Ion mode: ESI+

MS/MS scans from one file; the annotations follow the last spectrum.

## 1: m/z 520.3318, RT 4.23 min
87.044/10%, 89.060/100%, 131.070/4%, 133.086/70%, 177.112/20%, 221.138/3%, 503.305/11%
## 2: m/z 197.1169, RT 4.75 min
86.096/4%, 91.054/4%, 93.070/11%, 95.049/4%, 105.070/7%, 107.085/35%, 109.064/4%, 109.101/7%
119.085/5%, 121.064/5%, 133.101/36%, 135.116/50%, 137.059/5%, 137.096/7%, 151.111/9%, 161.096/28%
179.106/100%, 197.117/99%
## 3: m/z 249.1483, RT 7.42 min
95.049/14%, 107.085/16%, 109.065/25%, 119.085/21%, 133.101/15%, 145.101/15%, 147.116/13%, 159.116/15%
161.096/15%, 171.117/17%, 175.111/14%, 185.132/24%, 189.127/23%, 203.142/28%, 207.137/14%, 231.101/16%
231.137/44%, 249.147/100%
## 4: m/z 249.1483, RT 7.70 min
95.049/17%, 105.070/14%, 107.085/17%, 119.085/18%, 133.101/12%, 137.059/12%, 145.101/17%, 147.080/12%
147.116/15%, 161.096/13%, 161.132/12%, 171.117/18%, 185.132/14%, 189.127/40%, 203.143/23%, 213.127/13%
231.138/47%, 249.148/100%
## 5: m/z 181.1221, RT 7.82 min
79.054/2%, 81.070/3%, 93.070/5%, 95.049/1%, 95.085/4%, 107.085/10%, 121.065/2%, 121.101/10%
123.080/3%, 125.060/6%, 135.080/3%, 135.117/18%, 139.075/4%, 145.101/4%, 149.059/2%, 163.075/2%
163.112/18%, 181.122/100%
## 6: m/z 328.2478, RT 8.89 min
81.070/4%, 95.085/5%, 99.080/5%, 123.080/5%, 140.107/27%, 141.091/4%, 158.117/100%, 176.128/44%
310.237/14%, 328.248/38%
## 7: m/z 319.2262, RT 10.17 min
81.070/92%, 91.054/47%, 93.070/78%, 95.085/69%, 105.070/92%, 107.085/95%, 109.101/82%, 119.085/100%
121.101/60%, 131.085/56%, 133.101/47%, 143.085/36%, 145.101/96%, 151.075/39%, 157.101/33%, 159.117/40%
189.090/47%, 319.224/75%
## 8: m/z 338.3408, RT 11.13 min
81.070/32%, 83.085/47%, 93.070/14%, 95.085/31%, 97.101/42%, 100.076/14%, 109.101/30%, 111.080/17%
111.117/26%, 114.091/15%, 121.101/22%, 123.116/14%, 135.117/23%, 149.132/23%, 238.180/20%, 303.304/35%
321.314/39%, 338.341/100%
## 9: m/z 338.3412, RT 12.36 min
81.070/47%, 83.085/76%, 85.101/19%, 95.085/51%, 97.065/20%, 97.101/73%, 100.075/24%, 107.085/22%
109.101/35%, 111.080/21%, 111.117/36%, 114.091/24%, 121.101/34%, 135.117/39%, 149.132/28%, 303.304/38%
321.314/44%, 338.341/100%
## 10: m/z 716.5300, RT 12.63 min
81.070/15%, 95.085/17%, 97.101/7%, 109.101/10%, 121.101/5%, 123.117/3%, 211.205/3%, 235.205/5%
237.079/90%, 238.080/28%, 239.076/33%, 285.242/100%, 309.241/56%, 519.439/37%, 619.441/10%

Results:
1 (520.3318): Level 2: undecaethylene glycol | C22H46O12 | [M+NH4]+ | C(COCCOCCOCCOCCOCCO)OCCOCCOCCOCCOCCO. Belongs to Organic oxygen compounds > Organooxygen compounds.
Peak assignments: m/z 503.305 C22H47O12+ (NH3 lost) | m/z 221.138 C10H21O5+ (*CCOCCOCCOCCOCCO) | m/z 177.112 C8H17O4+ (*CCOCCOCCOCCO) | m/z 131.070 C6H11O3+ | m/z 89.060 C4H9O2+ (*CCOCCO) | m/z 87.044 C4H7O2+
2 (197.1169): Putatively Loliolide (C11H16O3, [M+H]+): CC1(C)CC(O)CC2(C)OC(=O)C=C12. Class: Benzofurans.
Peak assignments: m/z 197.117 precursor | m/z 179.106 C11H15O2+ (H2O lost) | m/z 161.096 C11H13O+ (2 H2O lost) | m/z 151.111 C10H15O+ (CH2O2 lost) | m/z 137.096 C9H13O+ (C2H4O2 lost) | m/z 137.059 C8H9O2+ (C3H8O lost) | m/z 135.116 C10H15+ (CH2O3 lost) | m/z 121.064 C8H9O+ (C3H8O2 lost) | m/z 119.085 C9H11+ (C2H6O3 lost) | m/z 109.101 C8H13+ (C3H4O3 lost) | m/z 109.064 C7H9O+ (C4H8O2 lost) | m/z 107.085 C8H11+ (C3H6O3 lost) | m/z 105.070 C8H9+ (C3H8O3 lost) | m/z 95.049 C6H7O+ | m/z 93.070 C7H9+ | m/z 91.054 C7H7+
3 (249.1483): Level 3: C15H20O3 | [M+H]+ | Rupestonic acid or isomer | C=C(C(=O)O)C1CCC(C)C2CC(=O)C(C)=C2C1 Alternative with the same formula: Damsin (C=C1C(=O)OC2C1CCC(C)C1CCC(=O)C12C). Belongs to Prenol lipids.
Peak assignments: m/z 249.147 precursor | m/z 231.137 C15H19O2+ (H2O lost) | m/z 203.142 C14H19O+ (CH2O2 lost) | m/z 189.127 C13H17O+ (C2H4O2 lost) | m/z 185.132 C14H17+ (CH2O2 + H2O lost) | m/z 175.111 C12H15O+ (C3H6O2 lost) | m/z 171.117 C13H15+ (C2H6O3 lost) | m/z 161.096 C11H13O+ (C4H8O2 lost) | m/z 159.116 C12H15+ (C3H6O3 lost) | m/z 147.116 C11H15+ | m/z 119.085 C9H11+ | m/z 109.065 C7H9O+ | m/z 107.085 C8H11+ | m/z 95.049 C6H7O+
4 (249.1483): Tentative: parthenolide (C15H20O3, [M+H]+), C=C1C(=O)OC2C1CCC(C)=CCCC1(C)OC21, or a close isomer. The spectrum does not separate it from Terrecyclic Acid (C=C1C(=O)CC2C3CCC(C(=O)O)C12CC3(C)C). Class: Lipids and lipid-like molecules / Prenol lipids.
Peak assignments: m/z 249.148 precursor | m/z 231.138 C15H19O2+ (H2O lost) | m/z 213.127 C15H17O+ (2 H2O lost) | m/z 203.143 C14H19O+ (CH2O2 lost) | m/z 189.127 C13H17O+ (C2H4O2 lost) | m/z 185.132 C14H17+ (CH2O2 + H2O lost) | m/z 171.117 C13H15+ (C2H6O3 lost) | m/z 161.132 C12H17+ (C3H4O3 lost) | m/z 161.096 C11H13O+ (C4H8O2 lost) | m/z 147.116 C11H15+ | m/z 147.080 C10H11O+ | m/z 137.059 C8H9O2+ | m/z 119.085 C9H11+ | m/z 107.085 C8H11+ | m/z 105.070 C8H9+
5 (181.1221): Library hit: Dihydroactinidiolide; C11H16O2; [M+H]+; CC1(C)CCCC2(C)OC(=O)C=C12. (Benzofurans).
Peak assignments: m/z 181.122 precursor | m/z 163.112 C11H15O+ (H2O lost) | m/z 139.075 C8H11O2+ (C3H6 lost) | m/z 135.117 C10H15+ (CH2O2 lost) | m/z 125.060 C7H9O2+ (C4H8 lost) | m/z 123.080 C8H11O+ (C3H6O lost) | m/z 121.101 C9H13+ (C2H4O2 lost) | m/z 121.065 C8H9O+ (C3H8O lost) | m/z 107.085 C8H11+ (C3H6O2 lost) | m/z 95.085 C7H11+ (C4H6O2 lost) | m/z 93.070 C7H9+ (C4H8O2 lost) | m/z 81.070 C6H9+ | m/z 79.054 C6H7+
6 (328.2478): Level 3: C18H33NO4 | [M+H]+ | CC(C)CC1NC(=O)CCCCCCCC(C)OC(=O)CC1O or isomer.
Peak assignments: m/z 328.248 precursor | m/z 310.237 C18H32NO3+ (H2O lost) | m/z 176.128 C8H18NO3+ | m/z 158.117 C8H16NO2+ | m/z 140.107 C8H14NO+ | m/z 123.080 C8H11O+
7 (319.2262): Level 3: C20H30O3 | [M+H]+ | OCC1CC(C)C(=O)C(=O)C=C(C)CCC2C(C)=CC2CC1C or isomer Ambiguous: 7-hydroxy-10-(hydroxymethyl)-4,8,11,15-tetramethylbicyclo[11.2.0]pentadeca-4,8,14-trien-6-one (CC1=CC(=O)C(O)C(C)=CC(CO)C(C)CC2C=C(C)C2CC1) fits too.
Peak assignments: m/z 319.224 precursor | m/z 159.117 C12H15+ | m/z 157.101 C12H13+ | m/z 143.085 C11H11+ | m/z 131.085 C10H11+ | m/z 121.101 C9H13+ | m/z 119.085 C9H11+ | m/z 109.101 C8H13+ | m/z 107.085 C8H11+ | m/z 105.070 C8H9+ | m/z 95.085 C7H11+ | m/z 93.070 C7H9+ | m/z 91.054 C7H7+ | m/z 81.070 C6H9+
8 (338.3408): Lipid FA 22:1 amide (C22H43NO, [M+H]+), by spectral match. Double-bond position and branching are not determined. Belongs to fatty acid amide.
Peak assignments: m/z 338.341 precursor | m/z 321.314 C22H41O+ (NH3 lost) | m/z 303.304 C22H39+ (H2O + NH3 lost) | m/z 149.132 C11H17+ | m/z 135.117 C10H15+ | m/z 123.116 C9H15+ | m/z 121.101 C9H13+ | m/z 114.091 C6H12NO+ | m/z 111.117 C8H15+ | m/z 111.080 C7H11O+ | m/z 109.101 C8H13+ | m/z 100.076 C5H10NO+ | m/z 97.101 C7H13+ | m/z 95.085 C7H11+ | m/z 93.070 C7H9+ | m/z 83.085 C6H11+ | m/z 81.070 C6H9+
9 (338.3412): [M+H]+ of FA 22:1 amide, C22H43NO; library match, given at the level the spectrum supports. The chain is known only by its carbons and double bonds. Class: fatty acid amide.
Peak assignments: m/z 338.341 precursor | m/z 321.314 C22H41O+ (NH3 lost) | m/z 303.304 C22H39+ (H2O + NH3 lost) | m/z 149.132 C11H17+ | m/z 135.117 C10H15+ | m/z 121.101 C9H13+ | m/z 114.091 C6H12NO+ | m/z 111.117 C8H15+ | m/z 111.080 C7H11O+ | m/z 109.101 C8H13+ | m/z 107.085 C8H11+ | m/z 100.075 C5H10NO+ | m/z 97.101 C7H13+ | m/z 97.065 C6H9O+ | m/z 95.085 C7H11+ | m/z 85.101 C6H13+ | m/z 83.085 C6H11+ | m/z 81.070 C6H9+
10 (716.5300): Formula only (level 4): ion C39H74NO10+; adduct uncertain.
Peak assignments: m/z 619.441 C33H63O10+ (C6H11N lost) | m/z 519.439 C33H59O4+ | m/z 309.241 C19H33O3+ | m/z 285.242 C17H33O3+ | m/z 239.076 C8H15O8+ | m/z 237.079 C15H11NO2+• | m/z 235.205 C16H27O+ | m/z 121.101 C9H13+ | m/z 109.101 C8H13+ | m/z 97.101 C7H13+ | m/z 95.085 C7H11+ | m/z 81.070 C6H9+
